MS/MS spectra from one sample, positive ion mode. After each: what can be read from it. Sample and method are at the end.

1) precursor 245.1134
72.0819[159][C4H10N+] 137.0715[17][C7H9N2O+] 151.0873[12][C8H11N2O+] 170.0818[10][C8H12NO3+] 184.0850[15] 186.1008[213]
187.1045[16] 197.0931[13][C9H13N2O3+] 199.1084[18][C9H15N2O3+] 209.0930[43][C10H13N2O3+] 227.1032[17] 230.0907[158][C9H14N2O5+•]
231.0945[13] 245.1144[999][C10H17N2O5+ (precursor)]
What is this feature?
Ion formula C10H17N2O5+; adduct and structure open. Likely class: Carboxylic acids and derivatives. Confidence 1.00. Elutes at 64 s.

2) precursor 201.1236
62.0612[130][C2H8NO+] 70.0663[25][C4H8N+] 75.0452[22][C3H7O2+] 80.9489[29] 82.9460[42] 84.0454[26][C4H6NO+]
85.0658[24][C5H9O+] 102.0923[352][C5H12NO+] 123.1176[22] 165.1031[30][C9H13N2O+] 183.1130[23] 186.1008[507]
187.1044[32] 201.1242[999][C9H17N2O3+ (precursor)]
Best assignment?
Ion formula C9H17N2O3+; adduct and structure open. Confidence 1.00. Elutes at 64 s.

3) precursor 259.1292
151.0872[14][C8H11N2O+] 170.0818[17][C8H12NO3+] 184.0850[146][C8H12N2O3+•] 185.0926[39] 199.1082[13] 211.1086[12][C10H15N2O3+]
212.0799[37][C9H12N2O4+•] 213.0877[78][C9H13N2O4+] 214.0936[11] 223.1085[47][C11H15N2O3+] 241.1191[11][C11H17N2O4+] 244.1063[256][C10H16N2O5+•]
245.1096[22] 259.1299[999][C11H19N2O5+ (precursor)]
What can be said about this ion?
Likely formula C11H18N2O5 ([M+H]+, ion C11H19N2O5+). Confidence 1.00. Elutes at 65 s.
Possible structures for C11H18N2O5 [M+H]+ (probability): aplysiapalythine C, CN=C1CC(O)(CO)CC(NCC(=O)O)=C1OC 29%; COC1=C(NC=C(O)CO)CC(O)(CO)CC1=N (in silico) 6%; other 65%

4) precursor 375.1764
184.0850[29][C8H12N2O3+•] 244.1063[49][C10H16N2O5+•] 256.1062[55][C11H16N2O5+•] 257.1138[57] 283.1298[36][C13H19N2O5+] 285.1088[23]
310.1170[58][C14H18N2O6+•] 311.1245[40] 315.1208[35][C13H19N2O7+] 316.1273[89] 331.1513[176][C14H23N2O7+] 342.1435[42][C15H22N2O7+•]
360.1540[50][C15H24N2O8+•] 375.1779[999][C16H27N2O8+ (precursor)]
Which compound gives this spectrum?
Likely formula C16H26N2O8 ([M+H]+, ion C16H27N2O8+). Confidence 0.90. Elutes at 66 s.

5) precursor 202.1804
62.0612[184][C2H8NO+] 75.0452[21] 84.0454[28] 85.0658[43][C5H9O+] 86.0975[22] 102.0923[494][C5H12NO+]
103.0955[22] 113.0606[52] 123.1176[28][C9H15+] 128.0712[26] 141.0916[30] 146.1182[22][C7H16NO2+]
186.1006[41] 202.1809[999][C11H24NO2+ (precursor)]
Which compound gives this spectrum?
C11H23NO2, [M+H]+: 4-Hydroxy-1-(2-hydroxyethyl)-2,2,6,6-tetramethylpiperidine or an isomer (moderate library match). CC1(C)CC(O)CC(C)(C)N1CCO. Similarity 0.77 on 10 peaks. Elutes at 67 s.

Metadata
Listed for the study as a whole: Synechococcus, environmental samples
Instrument: Q Exactive
Method: Pos mode, MS2
Material: marine DOM
Title: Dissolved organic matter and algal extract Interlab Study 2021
